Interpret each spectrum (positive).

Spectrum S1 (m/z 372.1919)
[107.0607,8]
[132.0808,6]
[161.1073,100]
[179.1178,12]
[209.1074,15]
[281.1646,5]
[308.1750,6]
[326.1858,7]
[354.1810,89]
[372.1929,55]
Likely formula C20H25N3O4 ([M+H]+, ion C20H26N3O4+). Class: Carboxylic acids and derivatives. Observed at 8.3 min.
Peak formulas, by exact mass: m/z 107.0607 C6H7N2+; m/z 132.0808 C9H10N+; m/z 161.1073 C10H13N2+; m/z 179.1178 C10H15N2O+; m/z 209.1074 C14H13N2+; m/z 281.1646 C18H21N2O+ loss of C2H5NO3; m/z 326.1858 C19H24N3O2+ loss of CH2O2; m/z 354.1810 C20H24N3O3+ loss of H2O; m/z 372.1929 precursor

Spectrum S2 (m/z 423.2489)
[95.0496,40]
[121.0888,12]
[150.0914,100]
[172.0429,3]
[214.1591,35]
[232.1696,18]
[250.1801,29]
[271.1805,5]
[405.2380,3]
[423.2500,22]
Tentative composition C22H35N2O6+. Observed at 8.2 min.
Peak formulas, by exact mass: m/z 95.0496 C6H7O+; m/z 121.0888 C8H11N+•; m/z 150.0914 C9H12NO+; m/z 214.1591 C15H20N+; m/z 232.1696 C15H22NO+; m/z 250.1801 C15H24NO2+; m/z 271.1805 C17H23N2O+; m/z 423.2500 precursor

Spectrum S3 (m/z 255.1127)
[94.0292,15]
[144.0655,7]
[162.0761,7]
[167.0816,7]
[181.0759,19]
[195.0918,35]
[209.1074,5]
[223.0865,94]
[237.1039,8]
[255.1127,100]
Likely formula C15H14N2O2 ([M+H]+, ion C15H15N2O2+). Observed at 8.3 min.
Peak formulas, by exact mass: m/z 94.0292 C5H4NO+; m/z 167.0816 C8H11N2O2+ loss of C7H4; m/z 181.0759 C12H9N2+ loss of C3H6O2; m/z 195.0918 C13H11N2+ loss of C2H4O2; m/z 209.1074 C14H13N2+ loss of CH2O2; m/z 223.0865 C14H11N2O+ loss of CH4O; m/z 255.1127 precursor
Structure candidates for C15H14N2O2 [M+H]+, most likely first: Infractin, COC(=O)CCc1nccc2c1[nH]c1ccccc12: 0.18; not listed: 0.82

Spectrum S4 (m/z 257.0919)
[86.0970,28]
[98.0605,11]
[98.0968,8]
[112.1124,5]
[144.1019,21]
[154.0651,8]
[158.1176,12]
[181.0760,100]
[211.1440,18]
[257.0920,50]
Tentative composition C14H13N2O3+. Observed at 8.3 min.
Peak formulas, by exact mass: m/z 98.0605 C5H8NO+; m/z 154.0651 C11H8N+; m/z 181.0760 C12H9N2+ loss of C2H4O3; m/z 257.0920 precursor

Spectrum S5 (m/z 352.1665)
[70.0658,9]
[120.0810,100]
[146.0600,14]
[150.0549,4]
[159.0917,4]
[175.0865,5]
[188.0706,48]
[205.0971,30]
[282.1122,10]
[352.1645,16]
[M+H]+, C20H21N3O3, NC(Cc1ccccc1)C(=O)NC(Cc1c[nH]c2ccccc12)C(=O)O, H-phe-trp-oh [level 2]. Observed at 8.3 min.
Peak formulas, by exact mass: m/z 120.0810 C8H10N+ phenylalanine immonium; m/z 146.0600 C9H8NO+; m/z 159.0917 C10H11N2+ tryptophan immonium; m/z 175.0865 C10H11N2O+; m/z 188.0706 C11H10NO2+ from *C(Cc1c[nH]c2ccccc12)C(=O)O; m/z 205.0971 C11H13N2O2+ from *NC(Cc1c[nH]c2ccccc12)C(=O)O; m/z 352.1645 precursor

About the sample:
Organism: Streptomyces scabies
Acquired on: Q Exactive
This injection: medium: MYM; genotype: wild type; extract: methanol
Title: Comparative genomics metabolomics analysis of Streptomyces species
